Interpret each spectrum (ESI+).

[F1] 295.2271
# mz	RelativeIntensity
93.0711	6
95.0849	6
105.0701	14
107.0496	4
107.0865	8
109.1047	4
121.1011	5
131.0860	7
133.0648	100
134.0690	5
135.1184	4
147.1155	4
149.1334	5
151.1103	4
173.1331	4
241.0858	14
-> Ion formula C18H31O3+; adduct and structure open. Estimated probability 0.91. RT = 6.0 min.
Fragment ions: 95.0849 C7H11+; 105.0701 C8H9+ (C10H22O3 lost); 107.0496 C7H7O+ (C11H24O2 lost); 107.0865 C8H11+ (C10H20O3 lost); 121.1011 C9H13+ (C9H18O3 lost); 131.0860 C10H11+ (C8H20O3 lost); 133.0648 C9H9O+ (C9H22O2 lost); 149.1334 C11H17+ (C7H14O3 lost)

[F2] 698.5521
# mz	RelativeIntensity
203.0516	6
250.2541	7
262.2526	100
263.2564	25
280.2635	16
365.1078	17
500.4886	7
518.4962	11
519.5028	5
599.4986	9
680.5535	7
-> No annotation. RT = 10.2 min

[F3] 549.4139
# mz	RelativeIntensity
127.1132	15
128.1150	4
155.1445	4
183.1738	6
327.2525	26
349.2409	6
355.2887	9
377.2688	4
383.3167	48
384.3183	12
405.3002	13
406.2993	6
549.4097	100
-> No confident match or formula. RT = 11.2 min

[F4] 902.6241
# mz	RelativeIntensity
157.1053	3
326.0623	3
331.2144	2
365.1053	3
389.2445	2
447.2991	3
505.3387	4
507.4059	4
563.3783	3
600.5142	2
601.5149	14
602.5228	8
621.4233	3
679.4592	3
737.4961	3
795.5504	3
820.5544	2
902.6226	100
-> No confident match or formula. RT = 10.9 min

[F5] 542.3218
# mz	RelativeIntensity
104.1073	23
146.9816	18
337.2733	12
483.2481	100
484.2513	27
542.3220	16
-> C26H50NNaO7P+; most likely C26H50NO7P as [M+Na]+. No structure assigned. Estimated probability 0.99. RT = 6.8 min.
Fragment ions: 104.1073 C5H14NO+; 146.9816 C2H5NaO4P+; 337.2733 C21H37O3+; 483.2481 C23H41NaO7P+ (C3H9N lost); 542.3220 precursor

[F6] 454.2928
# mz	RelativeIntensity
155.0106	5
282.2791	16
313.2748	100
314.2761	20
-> lysophosphatidylethanolamine; LPE 16:0; C21H44NO7P; [M+H]+. RT = 7.0 min.
Fragment ions: 155.0106 C3H8O5P+; 282.2791 C18H36NO+ (C3H9O6P lost); 313.2748 C19H37O3+ (C2H8NO4P lost)

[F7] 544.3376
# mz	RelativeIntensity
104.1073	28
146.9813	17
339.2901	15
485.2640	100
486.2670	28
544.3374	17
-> C26H52NNaO7P+; most likely C26H52NO7P as [M+Na]+. No structure assigned. Estimated probability 0.99. RT = 7.2 min.
Fragment ions: 104.1073 C5H14NO+; 146.9813 C2H5NaO4P+; 339.2901 C21H39O3+; 485.2640 C23H43NaO7P+ (C3H9N lost)

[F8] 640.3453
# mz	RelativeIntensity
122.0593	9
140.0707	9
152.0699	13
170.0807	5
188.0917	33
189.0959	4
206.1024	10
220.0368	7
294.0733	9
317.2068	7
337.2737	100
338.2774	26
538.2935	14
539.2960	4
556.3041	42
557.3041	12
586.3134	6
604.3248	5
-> C29H55NO12P+; most likely C29H54NO12P as [M+H]+. No structure assigned. Class: Glycerophospholipids. Estimated probability 0.98. RT = 6.6 min.
Fragment ions: 122.0593 C7H8NO+; 140.0707 C7H10NO2+; 152.0699 C8H10NO2+; 170.0807 C8H12NO3+; 188.0917 C8H14NO4+; 206.1024 C8H16NO5+; 220.0368 C7H11NO5P+; 294.0733 C10H17NO7P+; 337.2737 C21H37O3+; 538.2935 C28H45NO7P+ (CH10O5 lost); 556.3041 C28H47NO8P+ (CH8O4 lost); 586.3134 C29H49NO9P+ (3 H2O lost); 604.3248 C29H51NO10P+ (2 H2O lost)
Structure candidates for C29H54NO12P [M+H]+, most likely first: CCCCCC=CCC=CCCCCCCCC(=O)OCC(O)COP(=O)(O)OCCNCC1(O)OCC(O)C(O)C1O 44%; CCCCCC=CCC=CCCCCCCCC(=O)OC(CO)COP(=O)(O)OCCNCC1(O)OCC(O)C(O)C1O 27%; Hexosyl LPE 18:2, CCCCCC=CCC=CCCCCCCCC(=O)OC(CO)COP(=O)(O)OCCNC1OC(CO)C(O)C(O)C1O 6%; none of these 23%

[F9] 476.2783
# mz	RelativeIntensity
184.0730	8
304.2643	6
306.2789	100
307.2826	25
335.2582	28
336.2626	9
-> Ion formula C23H43NO7P+; adduct and structure open. Estimated probability 1.00. RT = 6.5 min.
Fragment ions: 184.0730 C5H15NO4P+; 304.2643 C20H34NO+ (C3H9O6P lost); 306.2789 C20H36NO+ (C3H7O6P lost); 335.2582 C21H35O3+ (C2H8NO4P lost)

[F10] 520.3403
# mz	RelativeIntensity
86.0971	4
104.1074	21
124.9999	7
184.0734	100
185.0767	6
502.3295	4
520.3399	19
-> Fragments are those of a lysophosphatidylcholine. Mass fits LPC 18:2, C26H50NO7P, as [M+H]+. RT = 6.8 min.
Fragment ions: 86.0971 C5H12N+; 104.1074 C5H14NO+; 124.9999 C2H6O4P+; 184.0734 C5H15NO4P+; 502.3295 C26H49NO6P+ (H2O lost); 520.3399 precursor

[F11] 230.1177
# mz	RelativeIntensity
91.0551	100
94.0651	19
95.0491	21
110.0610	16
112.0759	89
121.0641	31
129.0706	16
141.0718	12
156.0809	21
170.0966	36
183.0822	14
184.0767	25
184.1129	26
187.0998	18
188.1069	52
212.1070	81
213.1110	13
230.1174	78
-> C14H16NO2+; most likely C14H15NO2 as [M+H]+. No structure assigned. Estimated probability 0.91. RT = 5.1 min.
Fragment ions: 91.0551 C7H7+ (C7H9NO2 lost); 94.0651 C6H8N+ (C8H8O2 lost); 95.0491 C6H7O+ (C8H9NO lost); 110.0610 C6H8NO+ (C8H8O lost); 112.0759 C6H10NO+ (C8H6O lost); 121.0641 C8H9O+ (C6H7NO lost); 129.0706 C10H9+ (C4H7NO2 lost); 156.0809 C11H10N+ (C3H6O2 lost); 170.0966 C12H12N+ (C2H4O2 lost); 184.0767 C12H10NO+ (C2H6O lost); 184.1129 C13H14N+ (CH2O2 lost); 187.0998 C12H13NO+•; 188.1069 C12H14NO+ (C2H2O lost); 212.1070 C14H14NO+ (H2O lost); 230.1174 precursor
Structure candidates for C14H15NO2 [M+H]+, most likely first: O=C(Cc1ccccc1)N1OC2C=CC1CC2 25%; OC12Oc3ccccc3C=C1N1CCC2CC1 14%; none of these 61%

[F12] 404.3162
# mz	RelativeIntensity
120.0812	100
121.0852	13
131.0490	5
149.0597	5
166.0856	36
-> Putatively Phe-C16:0 (C25H41NO3, [M+H]+): CCCCCCCCCCCCCCCC(=O)NC(Cc1ccccc1)C(=O)O The isomer FA 16:0 amide of phenylalanine fits about as well. RT = 8.8 min.
Fragment ions: 120.0812 C8H10N+; 131.0490 C9H7O+; 149.0597 C9H9O2+; 166.0856 C9H12NO2+

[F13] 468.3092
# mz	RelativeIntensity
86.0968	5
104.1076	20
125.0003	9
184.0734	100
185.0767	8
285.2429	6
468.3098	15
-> Level 3: LPC 14:0 | C22H46NO7P | [M+H]+. The spectrum gives chain length, not branching or attachment site. RT = 6.4 min.
Fragment ions: 86.0968 C5H12N+; 104.1076 C5H14NO+; 125.0003 C2H6O4P+; 184.0734 C5H15NO4P+; 285.2429 C17H33O3+ (C5H14NO4P lost); 468.3098 precursor

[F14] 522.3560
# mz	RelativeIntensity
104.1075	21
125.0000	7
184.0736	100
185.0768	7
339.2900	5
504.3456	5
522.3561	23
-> [M+H]+ of LPC 18:1, C26H52NO7P (rule-based lipid annotation). RT = 7.2 min.
Fragment ions: 104.1075 C5H14NO+; 125.0000 C2H6O4P+; 184.0736 C5H15NO4P+; 339.2900 C21H39O3+ (C5H14NO4P lost); 504.3456 C26H51NO6P+ (H2O lost); 522.3561 precursor

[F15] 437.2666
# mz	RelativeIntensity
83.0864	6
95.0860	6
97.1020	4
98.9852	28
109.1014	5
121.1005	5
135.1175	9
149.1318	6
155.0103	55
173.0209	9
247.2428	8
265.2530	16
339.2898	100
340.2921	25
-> Lipid LPA 18:1 (C21H41O7P, [M+H]+), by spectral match. RT = 7.6 min.
Fragment ions: 83.0864 C6H11+; 95.0860 C7H11+; 97.1020 C7H13+; 98.9852 H4O4P+; 109.1014 C8H13+; 121.1005 C9H13+; 135.1175 C10H15+; 149.1318 C11H17+; 155.0103 C3H8O5P+; 173.0209 C3H10O6P+; 247.2428 C18H31+ (C3H11O7P lost); 265.2530 C18H33O+ (C3H9O6P lost); 339.2898 C21H39O3+ (H3PO4 lost)

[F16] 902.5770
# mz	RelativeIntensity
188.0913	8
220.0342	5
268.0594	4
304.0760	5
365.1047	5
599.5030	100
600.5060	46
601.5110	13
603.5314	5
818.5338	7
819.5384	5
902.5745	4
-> Ion formula C47H85NO13P+; adduct and structure open. Estimated probability 0.98. RT = 10.2 min.
Fragment ions: 188.0913 C8H14NO4+; 268.0594 C8H15NO7P+; 599.5030 C39H67O4+; 818.5338 C46H77NO9P+ (CH8O4 lost); 819.5384 C43H80O12P+ (C4H5NO lost); 902.5745 precursor

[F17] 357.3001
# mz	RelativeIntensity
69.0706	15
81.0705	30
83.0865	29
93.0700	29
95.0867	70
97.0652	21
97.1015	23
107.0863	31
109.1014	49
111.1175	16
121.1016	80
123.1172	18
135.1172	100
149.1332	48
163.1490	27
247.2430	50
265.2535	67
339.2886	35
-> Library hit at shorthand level: MG 18:1 | C21H40O4 | [M+H]+. RT = 8.6 min.
Fragment ions: 81.0705 C6H9+; 83.0865 C6H11+; 93.0700 C7H9+; 95.0867 C7H11+; 97.0652 C6H9O+; 97.1015 C7H13+; 107.0863 C8H11+; 109.1014 C8H13+; 111.1175 C8H15+; 121.1016 C9H13+; 123.1172 C9H15+; 135.1172 C10H15+; 149.1332 C11H17+; 163.1490 C12H19+ (C9H22O4 lost); 247.2430 C18H31+ (C3H10O4 lost); 265.2535 C18H33O+ (C3H8O3 lost); 339.2886 C21H39O3+ (H2O lost)

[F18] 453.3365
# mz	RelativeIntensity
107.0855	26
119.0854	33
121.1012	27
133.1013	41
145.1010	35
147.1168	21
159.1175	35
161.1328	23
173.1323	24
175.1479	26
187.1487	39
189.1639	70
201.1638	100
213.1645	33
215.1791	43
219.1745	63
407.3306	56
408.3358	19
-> Ion formula C30H45O3+; adduct and structure open. Estimated probability 1.00. RT = 6.1 min.
Fragment ions: 107.0855 C8H11+; 119.0854 C9H11+; 121.1012 C9H13+; 133.1013 C10H13+; 145.1010 C11H13+; 147.1168 C11H15+; 159.1175 C12H15+; 161.1328 C12H17+; 173.1323 C13H17+; 175.1479 C13H19+; 187.1487 C14H19+; 189.1639 C14H21+; 201.1638 C15H21+; 213.1645 C16H21+; 215.1791 C16H23+; 219.1745 C15H23O+; 407.3306 C29H43O+ (CH2O2 lost)

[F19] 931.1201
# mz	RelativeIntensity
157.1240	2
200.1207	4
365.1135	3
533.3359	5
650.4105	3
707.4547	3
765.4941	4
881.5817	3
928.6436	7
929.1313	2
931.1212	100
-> No confident match or formula. RT = 11.2 min

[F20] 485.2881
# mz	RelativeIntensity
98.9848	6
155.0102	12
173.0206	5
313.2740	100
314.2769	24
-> [M+H]+ of LPG 16:0, C22H45O9P; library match, given at the level the spectrum supports. RT = 7.1 min.
Fragment ions: 155.0102 C3H8O5P+; 173.0206 C3H10O6P+; 313.2740 C19H37O3+ (C3H9O6P lost)

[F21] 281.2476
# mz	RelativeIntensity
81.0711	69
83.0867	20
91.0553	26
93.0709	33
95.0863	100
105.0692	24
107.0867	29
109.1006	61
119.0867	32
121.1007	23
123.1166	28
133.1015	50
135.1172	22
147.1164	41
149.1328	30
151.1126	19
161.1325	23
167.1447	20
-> Ion formula C18H33O2+; adduct and structure open. Estimated probability 1.00. RT = 6.7 min.
Fragment ions: 91.0553 C7H7+ (C11H26O2 lost); 93.0709 C7H9+ (C11H24O2 lost); 95.0863 C7H11+ (C11H22O2 lost); 105.0692 C8H9+ (C10H24O2 lost); 109.1006 C8H13+ (C10H20O2 lost); 121.1007 C9H13+ (C9H20O2 lost); 123.1166 C9H15+ (C9H18O2 lost); 133.1015 C10H13+ (C8H20O2 lost); 135.1172 C10H15+ (C8H18O2 lost); 147.1164 C11H15+ (C7H18O2 lost); 149.1328 C11H17+ (C7H16O2 lost); 151.1126 C10H15O+ (C8H18O lost)

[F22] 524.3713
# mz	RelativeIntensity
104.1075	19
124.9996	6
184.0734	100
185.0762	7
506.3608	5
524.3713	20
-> LPC 18:0, C26H54NO7P, [M+H]+; lysophosphatidylcholine by its class-specific fragments. RT = 7.6 min.
Fragment ions: 104.1075 C5H14NO+; 124.9996 C2H6O4P+; 184.0734 C5H15NO4P+; 506.3608 C26H53NO6P+ (H2O lost); 524.3713 precursor

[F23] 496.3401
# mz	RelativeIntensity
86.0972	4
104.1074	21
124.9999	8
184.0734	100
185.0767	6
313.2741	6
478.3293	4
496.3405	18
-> Lipid: LPC 16:0 (C24H50NO7P, [M+H]+). RT = 7.0 min.
Fragment ions: 86.0972 C5H12N+; 104.1074 C5H14NO+; 124.9999 C2H6O4P+; 184.0734 C5H15NO4P+; 313.2741 C19H37O3+ (C5H14NO4P lost); 478.3293 C24H49NO6P+ (H2O lost); 496.3405 precursor

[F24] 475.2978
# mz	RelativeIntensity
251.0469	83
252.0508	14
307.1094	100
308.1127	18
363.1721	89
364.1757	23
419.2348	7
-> C28H44O4P+; most likely C28H43O4P as [M+H]+. No structure assigned. Estimated probability 0.90. RT = 8.2 min.
Fragment ions: 251.0469 C12H12O4P+; 307.1094 C16H20O4P+ (C12H24 lost); 363.1721 C20H28O4P+ (C8H16 lost); 419.2348 C24H36O4P+ (C4H8 lost)
Structure candidates for C28H43O4P [M+H]+, most likely first: bis(2,4-ditert-butylphenyl) hydrogen phosphate, CC(C)(C)c1ccc(OP(=O)(O)Oc2ccc(C(C)(C)C)cc2C(C)(C)C)c(C(C)(C)C)c1 30%; bis(2,6-ditert-butylphenyl) hydrogen phosphate, CC(C)(C)c1cccc(C(C)(C)C)c1OP(=O)(O)Oc1c(C(C)(C)C)cccc1C(C)(C)C 7%; CC(C)(C)CC(C)(C)c1ccc(OP(=O)(O)Oc2ccc(C(C)(C)CC(C)(C)C)cc2)cc1 4%; bis(3,5-ditert-butylphenyl) hydrogen phosphate, CC(C)(C)c1cc(OP(=O)(O)Oc2cc(C(C)(C)C)cc(C(C)(C)C)c2)cc(C(C)(C)C)c1 3%; none of these 56%

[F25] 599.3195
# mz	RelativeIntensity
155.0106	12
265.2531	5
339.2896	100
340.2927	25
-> C27H52O12P+; most likely C27H51O12P as [M+H]+. No structure assigned. Estimated probability 0.99. RT = 6.9 min.
Fragment ions: 155.0106 C3H8O5P+; 265.2531 C18H33O+; 339.2896 C21H39O3+

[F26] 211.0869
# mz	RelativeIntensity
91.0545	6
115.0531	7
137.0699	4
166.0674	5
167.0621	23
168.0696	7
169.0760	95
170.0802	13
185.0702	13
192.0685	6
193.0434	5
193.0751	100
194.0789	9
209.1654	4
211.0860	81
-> [M+H]+ of 1-acetyl beta carboline (C13H10N2O); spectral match. CC(=O)c1nccc2c1[nH]c1ccccc12. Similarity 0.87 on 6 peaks. RT = 5.3 min.
Fragment ions: 169.0760 C11H9N2+ (C2H2O lost); 185.0702 C11H9N2O+ (C2H2 lost); 211.0860 precursor

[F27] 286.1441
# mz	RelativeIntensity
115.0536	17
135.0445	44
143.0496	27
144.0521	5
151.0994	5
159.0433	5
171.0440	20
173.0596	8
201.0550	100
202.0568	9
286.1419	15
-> Piperine, C17H19NO3, [M+H]+, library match (level 2). SMILES O=C(C=CC=Cc1ccc2c(c1)OCO2)N1CCCCC1. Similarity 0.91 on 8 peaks. RT = 6.0 min.
Fragment ions: 115.0536 C9H7+ (C8H13NO3 lost); 135.0445 C8H7O2+ (C9H13NO lost); 143.0496 C10H7O+ (C7H13NO2 lost); 159.0433 C10H7O2+ (C7H13NO lost); 171.0440 C11H7O2+ (C6H13NO lost); 173.0596 C11H9O2+ from *C=CC=Cc1ccc2c(c1)OCO2; 201.0550 C12H9O3+ from *C(=O)C=CC=Cc1ccc2c(c1)OCO2; 286.1419 precursor

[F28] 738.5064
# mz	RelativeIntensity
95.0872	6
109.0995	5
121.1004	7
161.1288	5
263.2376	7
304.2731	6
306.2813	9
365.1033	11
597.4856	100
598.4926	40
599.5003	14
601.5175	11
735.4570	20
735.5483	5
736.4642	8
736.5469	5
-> phosphatidylethanolamine; PE 36:5; C41H72NO8P; [M+H]+. Sum composition; the individual chains are not resolved. RT = 10.1 min.
Fragment ions: 121.1004 C9H13+; 263.2376 C18H31O+

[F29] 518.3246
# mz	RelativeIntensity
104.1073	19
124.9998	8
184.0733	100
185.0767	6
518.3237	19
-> Lipid: LPC 18:3 (C26H48NO7P, [M+H]+). RT = 6.5 min.
Fragment ions: 104.1073 C5H14NO+; 124.9998 C2H6O4P+; 184.0733 C5H15NO4P+; 518.3237 precursor

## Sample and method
Source given for the study: food metagenome
Mass spectrometer: maXis
Preparation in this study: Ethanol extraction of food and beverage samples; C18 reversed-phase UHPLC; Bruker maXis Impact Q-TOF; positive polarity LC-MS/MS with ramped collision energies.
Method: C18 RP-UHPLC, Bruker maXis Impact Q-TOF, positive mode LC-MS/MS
Extract: ethanol
Material: food and beverage
Study: Global Foodomics dataset 3500
Tags: food
